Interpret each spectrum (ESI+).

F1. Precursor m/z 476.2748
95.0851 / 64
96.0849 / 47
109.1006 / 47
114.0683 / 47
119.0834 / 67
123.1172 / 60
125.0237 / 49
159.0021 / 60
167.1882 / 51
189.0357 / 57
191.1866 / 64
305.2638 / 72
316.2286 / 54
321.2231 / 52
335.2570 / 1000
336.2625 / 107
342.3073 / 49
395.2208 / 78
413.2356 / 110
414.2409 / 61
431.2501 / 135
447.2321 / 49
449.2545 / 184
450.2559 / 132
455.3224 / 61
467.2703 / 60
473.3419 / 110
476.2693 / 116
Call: lysophosphatidylethanolamine; LPE 18:3; C23H42NO7P; [M+H]+. Double-bond position and branching are not determined. RT 406 s.
Assigned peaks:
  m/z 95.0851 C7H11+
  m/z 109.1006 C8H13+
  m/z 119.0834 C9H11+
  m/z 123.1172 C9H15+
  m/z 125.0237 C6H5O3+
  m/z 335.2570 C21H35O3+
  m/z 414.2409 C21H37NO5P+ (C2H6O2 lost)
  m/z 431.2501 C22H40O6P+ (CH3NO lost)
  m/z 450.2559 C21H41NO7P+ (C2H2 lost)
  m/z 476.2693 C23H43NO7P+ (precursor)

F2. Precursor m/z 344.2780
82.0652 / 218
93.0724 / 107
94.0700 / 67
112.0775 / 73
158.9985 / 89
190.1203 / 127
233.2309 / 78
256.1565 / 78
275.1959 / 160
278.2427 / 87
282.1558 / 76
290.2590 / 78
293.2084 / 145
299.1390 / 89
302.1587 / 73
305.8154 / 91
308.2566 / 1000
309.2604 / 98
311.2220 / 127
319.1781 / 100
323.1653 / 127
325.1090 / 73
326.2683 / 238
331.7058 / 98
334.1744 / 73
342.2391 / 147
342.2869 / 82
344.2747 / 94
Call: Composition C19H38NO4+; not identified further. Confidence 0.96. RT 287 s.
Assigned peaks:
  m/z 82.0652 C5H8N+
  m/z 308.2566 C19H34NO2+ (2 H2O lost)
  m/z 326.2683 C19H36NO3+ (H2O lost)
  m/z 344.2747 C19H38NO4+ (precursor)

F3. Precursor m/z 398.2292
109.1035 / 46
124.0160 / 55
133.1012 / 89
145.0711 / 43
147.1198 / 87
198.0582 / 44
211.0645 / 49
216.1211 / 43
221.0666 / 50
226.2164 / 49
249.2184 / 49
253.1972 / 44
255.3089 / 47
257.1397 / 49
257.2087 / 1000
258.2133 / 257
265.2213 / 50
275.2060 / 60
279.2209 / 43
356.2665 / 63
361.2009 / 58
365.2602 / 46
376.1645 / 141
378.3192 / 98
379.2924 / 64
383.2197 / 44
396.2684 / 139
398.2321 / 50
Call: lysophosphatidylethanolamine; LPE 12:0; C17H36NO7P; [M+H]+. Branching and the place of the chain on the backbone are not determined. RT 341 s.
Assigned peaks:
  m/z 133.1012 C10H13+
  m/z 216.1211 C10H18NO4+
  m/z 226.2164 C14H28NO+
  m/z 257.2087 C15H29O3+
  m/z 398.2321 C17H37NO7P+ (precursor)

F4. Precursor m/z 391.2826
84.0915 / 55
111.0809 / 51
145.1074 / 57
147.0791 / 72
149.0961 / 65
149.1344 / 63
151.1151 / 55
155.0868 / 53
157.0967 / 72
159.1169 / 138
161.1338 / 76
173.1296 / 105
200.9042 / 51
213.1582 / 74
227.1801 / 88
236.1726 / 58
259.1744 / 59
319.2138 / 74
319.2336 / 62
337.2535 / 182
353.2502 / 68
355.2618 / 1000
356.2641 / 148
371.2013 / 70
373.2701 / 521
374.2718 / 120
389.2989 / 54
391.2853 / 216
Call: Composition C24H39O4+; not identified further. Likely class: Steroids and steroid derivatives. Confidence 1.00. RT 375 s.
Candidates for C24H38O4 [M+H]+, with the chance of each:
  7% 3a,7k-chenodeoxy-cholic-acid, CC(CCC(=O)O)C1CCC2C3C(=O)CC4CC(O)CCC4(C)C3CCC12C
  3% 3beta-Hydroxy-11-oxo-5beta-cholan-24-oic Acid, CC(CCC(=O)O)C1CCC2C3CCC4CC(O)CCC4(C)C3C(=O)CC12C
  90% something else
Assigned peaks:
  m/z 111.0809 C7H11O+
  m/z 147.0791 C10H11O+
  m/z 149.0961 C10H13O+
  m/z 159.1169 C12H15+
  m/z 227.1801 C17H23+
  m/z 337.2535 C24H33O+ (3 H2O lost)
  m/z 355.2618 C24H35O2+ (2 H2O lost)
  m/z 373.2701 C24H37O3+ (H2O lost)
  m/z 391.2853 C24H39O4+ (precursor)

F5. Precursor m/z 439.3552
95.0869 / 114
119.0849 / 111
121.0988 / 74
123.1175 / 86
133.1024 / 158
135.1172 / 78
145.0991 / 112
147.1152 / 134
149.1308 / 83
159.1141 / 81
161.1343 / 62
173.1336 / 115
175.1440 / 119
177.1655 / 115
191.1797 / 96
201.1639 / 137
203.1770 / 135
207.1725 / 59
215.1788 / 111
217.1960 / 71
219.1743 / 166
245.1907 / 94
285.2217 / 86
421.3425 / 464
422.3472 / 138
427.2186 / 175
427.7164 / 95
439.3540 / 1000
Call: Composition C30H47O2+; not identified further. Likely class: Prenol lipids. Confidence 0.99. RT 362 s.
Assigned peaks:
  m/z 119.0849 C9H11+
  m/z 123.1175 C9H15+
  m/z 135.1172 C10H15+
  m/z 145.0991 C11H13+
  m/z 147.1152 C11H15+
  m/z 149.1308 C11H17+
  m/z 191.1797 C14H23+
  m/z 201.1639 C15H21+
  m/z 203.1770 C15H23+
  m/z 207.1725 C14H23O+
  m/z 215.1788 C16H23+
  m/z 219.1743 C15H23O+
  m/z 245.1907 C17H25O+
  m/z 285.2217 C20H29O+
  m/z 421.3425 C30H45O+ (H2O lost)
  m/z 439.3540 C30H47O2+ (precursor)

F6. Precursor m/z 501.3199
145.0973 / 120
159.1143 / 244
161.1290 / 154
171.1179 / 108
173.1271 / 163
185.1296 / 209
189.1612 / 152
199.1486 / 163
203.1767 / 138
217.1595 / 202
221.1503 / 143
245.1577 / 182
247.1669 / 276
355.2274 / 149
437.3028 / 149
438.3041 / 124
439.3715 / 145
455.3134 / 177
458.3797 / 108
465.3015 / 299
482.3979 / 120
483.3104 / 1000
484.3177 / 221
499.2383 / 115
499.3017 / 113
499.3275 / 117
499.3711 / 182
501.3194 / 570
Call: Composition C30H45O6+; not identified further. Confidence 0.98. RT 377 s.
Assigned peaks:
  m/z 189.1612 C14H21+
  m/z 199.1486 C15H19+
  m/z 203.1767 C15H23+
  m/z 217.1595 C15H21O+
  m/z 247.1669 C16H23O2+
  m/z 355.2274 C23H31O3+
  m/z 437.3028 C29H41O3+ (CH2O2 + H2O lost)
  m/z 455.3134 C29H43O4+ (CH2O2 lost)
  m/z 465.3015 C30H41O4+ (2 H2O lost)
  m/z 483.3104 C30H43O5+ (H2O lost)
  m/z 501.3194 C30H45O6+ (precursor)

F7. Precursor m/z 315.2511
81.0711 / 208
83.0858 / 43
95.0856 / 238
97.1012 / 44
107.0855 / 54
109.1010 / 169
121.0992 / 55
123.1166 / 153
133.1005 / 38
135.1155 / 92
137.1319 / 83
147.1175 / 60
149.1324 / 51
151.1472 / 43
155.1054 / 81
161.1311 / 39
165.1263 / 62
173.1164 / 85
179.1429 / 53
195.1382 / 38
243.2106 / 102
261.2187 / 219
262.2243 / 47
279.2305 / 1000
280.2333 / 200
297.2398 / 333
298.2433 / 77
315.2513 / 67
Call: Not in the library, but it fragments like FA 18:2;O offset by +18.0106 = +H2O. Ion formula C18H35O4+. The formula is firmer than the structure. RT 372 s.
Assigned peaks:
  m/z 83.0858 C6H11+
  m/z 95.0856 C7H11+
  m/z 97.1012 C7H13+
  m/z 107.0855 C8H11+
  m/z 109.1010 C8H13+
  m/z 121.0992 C9H13+
  m/z 123.1166 C9H15+
  m/z 133.1005 C10H13+
  m/z 135.1155 C10H15+
  m/z 137.1319 C10H17+
  m/z 147.1175 C11H15+
  m/z 149.1324 C11H17+
  m/z 151.1472 C11H19+
  m/z 161.1311 C12H17+
  m/z 165.1263 C11H17O+
  m/z 243.2106 C18H27+ (H8O4 lost)
  m/z 261.2187 C18H29O+ (3 H2O lost)
  m/z 279.2305 C18H31O2+ (2 H2O lost)
  m/z 297.2398 C18H33O3+ (H2O lost)
  m/z 315.2513 C18H35O4+ (precursor)

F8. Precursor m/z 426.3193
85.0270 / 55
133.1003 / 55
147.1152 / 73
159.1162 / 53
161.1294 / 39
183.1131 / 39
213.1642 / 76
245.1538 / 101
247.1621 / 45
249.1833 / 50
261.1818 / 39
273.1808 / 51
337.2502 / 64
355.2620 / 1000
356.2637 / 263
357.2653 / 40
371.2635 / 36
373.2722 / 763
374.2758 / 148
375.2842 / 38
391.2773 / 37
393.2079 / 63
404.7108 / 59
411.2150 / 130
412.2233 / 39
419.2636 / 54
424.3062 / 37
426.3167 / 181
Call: [M+NH4]+ of C24H40O5. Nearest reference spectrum cholic acid, CC(CCC(=O)O)C1CCC2C3C(O)CC4CC(O)CCC4(C)C3CC(O)C12C; the fit is partial, so an isomer is as likely. Belongs to Steroids and steroid derivatives. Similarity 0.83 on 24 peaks. RT 341 s.
Assigned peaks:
  m/z 133.1003 C10H13+
  m/z 147.1152 C11H15+
  m/z 159.1162 C12H15+
  m/z 213.1642 C16H21+
  m/z 337.2502 C24H33O+ (H11NO4 lost)
  m/z 355.2620 C24H35O2+ (H9NO3 lost)
  m/z 373.2722 C24H37O3+ (2 H2O + NH3 lost)
  m/z 426.3167 C24H44NO5+ (precursor)

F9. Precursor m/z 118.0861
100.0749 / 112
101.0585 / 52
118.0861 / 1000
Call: Composition C5H12NO2+; not identified further. Confidence 0.91. RT 370 s.
Assigned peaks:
  m/z 100.0749 C5H10NO+ (H2O lost)
  m/z 101.0585 C5H9O2+ (NH3 lost)
  m/z 118.0861 C5H12NO2+ (precursor)

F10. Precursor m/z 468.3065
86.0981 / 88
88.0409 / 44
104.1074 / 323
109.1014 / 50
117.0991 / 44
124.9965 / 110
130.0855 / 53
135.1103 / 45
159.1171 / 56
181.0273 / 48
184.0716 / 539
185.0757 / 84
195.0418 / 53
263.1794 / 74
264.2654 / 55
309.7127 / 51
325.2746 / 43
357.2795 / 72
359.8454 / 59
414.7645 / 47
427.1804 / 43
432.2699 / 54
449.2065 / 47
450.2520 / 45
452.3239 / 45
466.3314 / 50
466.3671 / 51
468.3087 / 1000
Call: Fragments are those of a lysophosphatidylcholine. Mass fits LPC 14:0, C22H46NO7P, as [M+H]+. RT 407 s.
Assigned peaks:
  m/z 104.1074 C5H14NO+
  m/z 109.1014 C8H13+
  m/z 130.0855 C6H12NO2+
  m/z 159.1171 C12H15+
  m/z 184.0716 C5H15NO4P+
  m/z 264.2654 C18H34N+
  m/z 325.2746 C20H37O3+
  m/z 468.3087 C22H47NO7P+ (precursor)

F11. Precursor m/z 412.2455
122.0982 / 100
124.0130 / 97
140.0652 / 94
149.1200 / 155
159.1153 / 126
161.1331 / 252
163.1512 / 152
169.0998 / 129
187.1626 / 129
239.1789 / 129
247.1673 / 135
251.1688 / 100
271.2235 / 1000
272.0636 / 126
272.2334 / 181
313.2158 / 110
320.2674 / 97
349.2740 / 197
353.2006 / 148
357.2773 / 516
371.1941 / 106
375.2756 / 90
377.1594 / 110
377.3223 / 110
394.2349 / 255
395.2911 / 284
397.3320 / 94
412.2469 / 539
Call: Lipid: LPE 13:0 (C18H38NO7P, [M+H]+). RT 377 s.
Assigned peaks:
  m/z 159.1153 C12H15+
  m/z 161.1331 C12H17+
  m/z 169.0998 C13H13+
  m/z 247.1673 C16H23O2+
  m/z 271.2235 C16H31O3+
  m/z 394.2349 C18H37NO6P+ (H2O lost)
  m/z 412.2469 C18H39NO7P+ (precursor)

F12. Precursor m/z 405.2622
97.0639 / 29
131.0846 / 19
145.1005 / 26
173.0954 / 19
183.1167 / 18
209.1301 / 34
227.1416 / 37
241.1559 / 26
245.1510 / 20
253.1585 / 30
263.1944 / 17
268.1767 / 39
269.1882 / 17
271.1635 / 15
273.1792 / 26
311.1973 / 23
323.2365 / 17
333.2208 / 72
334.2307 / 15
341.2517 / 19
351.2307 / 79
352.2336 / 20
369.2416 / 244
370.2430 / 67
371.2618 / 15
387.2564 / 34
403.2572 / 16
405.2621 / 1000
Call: Composition C24H37O5+; not identified further. Likely class: Steroids and steroid derivatives. Confidence 1.00. RT 300 s.
Candidates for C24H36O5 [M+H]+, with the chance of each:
  5% CC(CCC(=O)O)C1CCC2C3C(=O)CC4=CC(O)CC(O)C4(C)C3CCC12C
  3% 3alpha,12alpha-Dihydroxy-6-oxo-5beta-chol-7-en-24-oic Acid, CC(CCC(=O)O)C1CCC2C3=CC(=O)C4CC(O)CCC4(C)C3CC(O)C21C
  3% 3alpha-Hydroxy-1,7-dioxo-5beta-cholan-24-oic Acid, CC(CCC(=O)O)C1CCC2C3C(=O)CC4CC(O)CC(=O)C4(C)C3CCC12C
  3% 6,7-diketolithocholic acid, CC(CCC(=O)O)C1CCC2C3C(=O)C(=O)C4CC(O)CCC4(C)C3CCC12C
  86% something else
Assigned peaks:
  m/z 97.0639 C6H9O+
  m/z 131.0846 C10H11+
  m/z 145.1005 C11H13+
  m/z 173.0954 C12H13O+
  m/z 183.1167 C14H15+
  m/z 209.1301 C16H17+
  m/z 227.1416 C16H19O+
  m/z 241.1559 C17H21O+
  m/z 245.1510 C16H21O2+
  m/z 269.1882 C19H25O+
  m/z 311.1973 C21H27O2+ (C3H10O3 lost)
  m/z 323.2365 C23H31O+ (CH6O4 lost)
  m/z 333.2208 C24H29O+ (H8O4 lost)
  m/z 351.2307 C24H31O2+ (3 H2O lost)
  m/z 369.2416 C24H33O3+ (2 H2O lost)

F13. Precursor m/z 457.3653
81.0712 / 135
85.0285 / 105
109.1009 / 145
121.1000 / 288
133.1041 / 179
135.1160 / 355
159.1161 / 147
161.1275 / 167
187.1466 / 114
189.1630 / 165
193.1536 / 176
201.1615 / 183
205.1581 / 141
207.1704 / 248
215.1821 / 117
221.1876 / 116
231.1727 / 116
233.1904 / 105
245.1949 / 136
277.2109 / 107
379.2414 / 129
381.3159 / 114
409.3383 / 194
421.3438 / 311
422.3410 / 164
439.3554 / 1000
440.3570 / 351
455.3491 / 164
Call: Composition C30H49O3+; not identified further. Confidence 0.99. RT 365 s.
Candidates, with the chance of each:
  8% niloticin, CC(CC(O)C1OC1(C)C)C1CCC2(C)C3=CCC4C(C)(C)C(=O)CCC4(C)C3CCC12C as [M+H]+
  3% Masticadienolic acid, CC(=CCCC(C)C1CCC2(C)C3=CCC4C(C)(C)C(O)CCC4(C)C3CCC12C)C(=O)O as [M+H]+
  3% Soyasapogenol A, CC1(C)CC2C3=CCC4C5(C)CCC(O)C(C)(CO)C5CCC4(C)C3(C)CCC2(C)C(O)C1O as [M+H-H2O]+
  86% something else
Assigned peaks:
  m/z 85.0285 C4H5O2+
  m/z 109.1009 C8H13+
  m/z 121.1000 C9H13+
  m/z 135.1160 C10H15+
  m/z 159.1161 C12H15+
  m/z 187.1466 C14H19+
  m/z 189.1630 C14H21+
  m/z 201.1615 C15H21+
  m/z 205.1581 C14H21O+
  m/z 221.1876 C15H25O+
  m/z 231.1727 C16H23O+
  m/z 233.1904 C16H25O+
  m/z 381.3159 C27H41O+ (C3H8O2 lost)
  m/z 421.3438 C30H45O+ (2 H2O lost)
  m/z 439.3554 C30H47O2+ (H2O lost)

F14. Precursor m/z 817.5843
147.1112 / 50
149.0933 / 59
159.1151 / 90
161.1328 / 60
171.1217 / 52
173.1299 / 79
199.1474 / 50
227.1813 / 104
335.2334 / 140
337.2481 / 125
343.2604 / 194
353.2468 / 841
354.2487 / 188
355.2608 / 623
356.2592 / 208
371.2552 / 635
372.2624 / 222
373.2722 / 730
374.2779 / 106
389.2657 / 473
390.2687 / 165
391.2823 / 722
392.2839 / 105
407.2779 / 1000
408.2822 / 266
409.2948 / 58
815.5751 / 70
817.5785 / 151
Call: Composition C48H81O10+; not identified further. Likely class: Steroids and steroid derivatives. Confidence 1.00. RT 331 s.
Assigned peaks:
  m/z 159.1151 C12H15+
  m/z 161.1328 C12H17+
  m/z 173.1299 C13H17+
  m/z 199.1474 C15H19+
  m/z 335.2334 C24H31O+
  m/z 337.2481 C24H33O+
  m/z 343.2604 C23H35O2+
  m/z 353.2468 C24H33O2+
  m/z 355.2608 C24H35O2+
  m/z 371.2552 C24H35O3+
  m/z 373.2722 C24H37O3+
  m/z 389.2657 C24H37O4+
  m/z 391.2823 C24H39O4+
  m/z 407.2779 C24H39O5+
  m/z 409.2948 C24H41O5+

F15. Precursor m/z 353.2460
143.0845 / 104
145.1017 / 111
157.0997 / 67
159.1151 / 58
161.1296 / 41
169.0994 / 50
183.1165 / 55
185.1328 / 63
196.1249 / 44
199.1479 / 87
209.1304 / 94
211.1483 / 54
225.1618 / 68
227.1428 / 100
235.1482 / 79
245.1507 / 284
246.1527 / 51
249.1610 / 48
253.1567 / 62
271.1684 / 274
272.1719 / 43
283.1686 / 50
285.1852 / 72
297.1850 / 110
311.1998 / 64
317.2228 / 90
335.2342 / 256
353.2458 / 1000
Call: Composition C24H33O2+; not identified further. Likely class: Steroids and steroid derivatives. May be an in-source fragment. Confidence 1.00. RT 315 s.
Assigned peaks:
  m/z 143.0845 C11H11+
  m/z 145.1017 C11H13+
  m/z 157.0997 C12H13+
  m/z 159.1151 C12H15+
  m/z 169.0994 C13H13+
  m/z 183.1165 C14H15+
  m/z 185.1328 C14H17+
  m/z 199.1479 C15H19+
  m/z 209.1304 C16H17+
  m/z 211.1483 C16H19+
  m/z 225.1618 C17H21+
  m/z 227.1428 C16H19O+
  m/z 235.1482 C18H19+
  m/z 245.1507 C16H21O2+
  m/z 249.1610 C19H21+
  m/z 253.1567 C18H21O+
  m/z 271.1684 C18H23O2+ (C6H10 lost)
  m/z 283.1686 C19H23O2+ (C5H10 lost)
  m/z 285.1852 C19H25O2+ (C5H8 lost)
  m/z 297.1850 C20H25O2+ (C4H8 lost)
  m/z 311.1998 C21H27O2+ (C3H6 lost)
  m/z 317.2228 C24H29+ (2 H2O lost)
  m/z 335.2342 C24H31O+ (H2O lost)
  m/z 353.2458 C24H33O2+ (precursor)

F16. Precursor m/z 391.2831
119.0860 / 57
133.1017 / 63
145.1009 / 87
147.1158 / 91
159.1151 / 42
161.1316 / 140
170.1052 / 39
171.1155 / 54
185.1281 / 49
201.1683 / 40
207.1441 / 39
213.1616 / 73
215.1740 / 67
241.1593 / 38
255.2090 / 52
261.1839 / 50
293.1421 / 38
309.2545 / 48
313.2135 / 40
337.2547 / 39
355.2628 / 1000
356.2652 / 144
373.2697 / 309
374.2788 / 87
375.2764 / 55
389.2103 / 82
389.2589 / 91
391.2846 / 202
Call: Composition C24H39O4+; not identified further. Likely class: Steroids and steroid derivatives. Confidence 1.00. RT 353 s.
Assigned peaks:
  m/z 119.0860 C9H11+
  m/z 133.1017 C10H13+
  m/z 145.1009 C11H13+
  m/z 147.1158 C11H15+
  m/z 159.1151 C12H15+
  m/z 161.1316 C12H17+
  m/z 171.1155 C13H15+
  m/z 213.1616 C16H21+
  m/z 255.2090 C19H27+
  m/z 261.1839 C17H25O2+
  m/z 309.2545 C23H33+ (CH6O4 lost)
  m/z 313.2135 C21H29O2+ (C3H10O2 lost)
  m/z 355.2628 C24H35O2+ (2 H2O lost)
  m/z 373.2697 C24H37O3+ (H2O lost)
  m/z 391.2846 C24H39O4+ (precursor)

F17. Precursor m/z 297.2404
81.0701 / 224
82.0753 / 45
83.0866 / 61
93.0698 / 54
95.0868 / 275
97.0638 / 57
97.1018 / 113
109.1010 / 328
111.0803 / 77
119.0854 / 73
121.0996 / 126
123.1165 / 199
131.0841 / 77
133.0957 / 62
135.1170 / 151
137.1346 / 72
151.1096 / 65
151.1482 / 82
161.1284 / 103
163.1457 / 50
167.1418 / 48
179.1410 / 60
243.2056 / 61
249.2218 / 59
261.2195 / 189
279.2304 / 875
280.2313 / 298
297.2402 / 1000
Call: Composition C18H33O3+; not identified further. Confidence 1.00. RT 373 s.
Assigned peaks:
  m/z 81.0701 C6H9+
  m/z 93.0698 C7H9+
  m/z 97.0638 C6H9O+
  m/z 97.1018 C7H13+
  m/z 109.1010 C8H13+
  m/z 111.0803 C7H11O+
  m/z 119.0854 C9H11+
  m/z 121.0996 C9H13+
  m/z 123.1165 C9H15+
  m/z 131.0841 C10H11+
  m/z 135.1170 C10H15+
  m/z 151.1096 C10H15O+
  m/z 151.1482 C11H19+
  m/z 163.1457 C12H19+
  m/z 167.1418 C11H19O+
  m/z 179.1410 C12H19O+
  m/z 249.2218 C17H29O+ (CH4O2 lost)
  m/z 261.2195 C18H29O+ (2 H2O lost)
  m/z 279.2304 C18H31O2+ (H2O lost)
  m/z 297.2402 C18H33O3+ (precursor)

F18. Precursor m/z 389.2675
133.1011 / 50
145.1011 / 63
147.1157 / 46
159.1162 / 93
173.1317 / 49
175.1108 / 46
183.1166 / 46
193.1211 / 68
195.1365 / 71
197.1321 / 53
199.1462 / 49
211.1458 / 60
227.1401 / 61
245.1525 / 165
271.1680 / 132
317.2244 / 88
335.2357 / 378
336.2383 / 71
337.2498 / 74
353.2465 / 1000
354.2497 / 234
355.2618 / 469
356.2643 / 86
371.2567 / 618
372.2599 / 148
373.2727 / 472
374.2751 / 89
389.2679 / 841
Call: Composition C24H37O4+; not identified further. Likely class: Steroids and steroid derivatives. Confidence 1.00. RT 315 s.
Assigned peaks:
  m/z 133.1011 C10H13+
  m/z 145.1011 C11H13+
  m/z 147.1157 C11H15+
  m/z 159.1162 C12H15+
  m/z 173.1317 C13H17+
  m/z 175.1108 C12H15O+
  m/z 183.1166 C14H15+
  m/z 193.1211 C12H17O2+
  m/z 195.1365 C12H19O2+
  m/z 197.1321 C15H17+
  m/z 199.1462 C15H19+
  m/z 211.1458 C16H19+
  m/z 227.1401 C16H19O+
  m/z 245.1525 C16H21O2+
  m/z 271.1680 C18H23O2+
  m/z 317.2244 C24H29+ (H8O4 lost)
  m/z 335.2357 C24H31O+ (3 H2O lost)
  m/z 353.2465 C24H33O2+ (2 H2O lost)
  m/z 371.2567 C24H35O3+ (H2O lost)
  m/z 389.2679 C24H37O4+ (precursor)

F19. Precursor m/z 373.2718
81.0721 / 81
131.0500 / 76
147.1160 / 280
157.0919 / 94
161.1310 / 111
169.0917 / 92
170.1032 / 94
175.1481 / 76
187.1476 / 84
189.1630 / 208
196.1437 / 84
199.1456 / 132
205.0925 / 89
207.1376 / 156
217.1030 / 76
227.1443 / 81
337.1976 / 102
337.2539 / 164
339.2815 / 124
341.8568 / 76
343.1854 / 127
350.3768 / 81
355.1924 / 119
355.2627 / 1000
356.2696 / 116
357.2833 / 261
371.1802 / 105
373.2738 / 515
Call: Composition C24H37O3+; not identified further. Confidence 0.95. RT 360 s.
Assigned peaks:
  m/z 147.1160 C11H15+
  m/z 161.1310 C12H17+
  m/z 175.1481 C13H19+
  m/z 187.1476 C14H19+
  m/z 189.1630 C14H21+
  m/z 199.1456 C15H19+
  m/z 207.1376 C13H19O2+
  m/z 337.2539 C24H33O+ (2 H2O lost)
  m/z 355.2627 C24H35O2+ (H2O lost)
  m/z 373.2738 C24H37O3+ (precursor)

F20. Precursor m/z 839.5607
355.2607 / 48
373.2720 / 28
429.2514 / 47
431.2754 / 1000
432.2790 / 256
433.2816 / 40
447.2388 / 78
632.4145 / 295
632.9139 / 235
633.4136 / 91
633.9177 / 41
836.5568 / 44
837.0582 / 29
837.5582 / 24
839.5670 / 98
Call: Composition C48H80NaO10+; not identified further. Confidence 1.00. RT 325 s.
Assigned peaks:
  m/z 447.2388 C25H35O7+
  m/z 633.4136 C38H58NaO6+
  m/z 839.5670 C48H80NaO10+ (precursor)

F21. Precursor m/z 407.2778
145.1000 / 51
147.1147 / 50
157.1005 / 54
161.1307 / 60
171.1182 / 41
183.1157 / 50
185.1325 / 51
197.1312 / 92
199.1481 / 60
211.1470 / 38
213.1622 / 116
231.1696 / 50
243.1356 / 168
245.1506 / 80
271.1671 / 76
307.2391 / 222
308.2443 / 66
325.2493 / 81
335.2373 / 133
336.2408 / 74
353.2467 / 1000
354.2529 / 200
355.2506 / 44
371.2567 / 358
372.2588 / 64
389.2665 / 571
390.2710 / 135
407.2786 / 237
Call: Tentative: 3-alpha-7-beta-12-keto (C24H38O5, [M+H]+), CC(CCC(=O)O)C1CCC2C3C(O)CC4CC(O)CCC4(C)C3CC(=O)C12C, or a close isomer. Belongs to Lipids and lipid-like molecules > Steroids and steroid derivatives. RT 317 s.
Assigned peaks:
  m/z 145.1000 C11H13+
  m/z 147.1147 C11H15+
  m/z 157.1005 C12H13+
  m/z 161.1307 C12H17+
  m/z 183.1157 C14H15+
  m/z 185.1325 C14H17+
  m/z 197.1312 C15H17+
  m/z 199.1481 C15H19+
  m/z 211.1470 C16H19+
  m/z 213.1622 C16H21+
  m/z 245.1506 C16H21O2+
  m/z 307.2391 C23H31+
  m/z 325.2493 C23H33O+ (CH6O4 lost)
  m/z 335.2373 C24H31O+ (H8O4 lost)
  m/z 353.2467 C24H33O2+ (3 H2O lost)
  m/z 371.2567 C24H35O3+ (2 H2O lost)
  m/z 389.2665 C24H37O4+ (H2O lost)
  m/z 407.2786 C24H39O5+ (precursor)

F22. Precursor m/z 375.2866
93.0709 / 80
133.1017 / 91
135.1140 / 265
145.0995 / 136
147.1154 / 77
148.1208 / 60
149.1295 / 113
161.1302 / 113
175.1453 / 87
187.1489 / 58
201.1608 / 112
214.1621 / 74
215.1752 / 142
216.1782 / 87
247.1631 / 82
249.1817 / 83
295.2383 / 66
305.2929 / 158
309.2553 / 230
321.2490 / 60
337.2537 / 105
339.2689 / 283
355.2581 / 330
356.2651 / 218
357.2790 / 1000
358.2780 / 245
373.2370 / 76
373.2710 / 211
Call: Composition C24H39O3+; not identified further. Likely class: Steroids and steroid derivatives. Confidence 0.98. RT 381 s.
Assigned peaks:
  m/z 133.1017 C10H13+
  m/z 145.0995 C11H13+
  m/z 147.1154 C11H15+
  m/z 161.1302 C12H17+
  m/z 201.1608 C15H21+
  m/z 249.1817 C16H25O2+
  m/z 295.2383 C22H31+ (C2H8O3 lost)
  m/z 309.2553 C23H33+ (CH6O3 lost)
  m/z 339.2689 C24H35O+ (2 H2O lost)
  m/z 357.2790 C24H37O2+ (H2O lost)

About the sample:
Source: Mus musculus
Instrument: maXis
Study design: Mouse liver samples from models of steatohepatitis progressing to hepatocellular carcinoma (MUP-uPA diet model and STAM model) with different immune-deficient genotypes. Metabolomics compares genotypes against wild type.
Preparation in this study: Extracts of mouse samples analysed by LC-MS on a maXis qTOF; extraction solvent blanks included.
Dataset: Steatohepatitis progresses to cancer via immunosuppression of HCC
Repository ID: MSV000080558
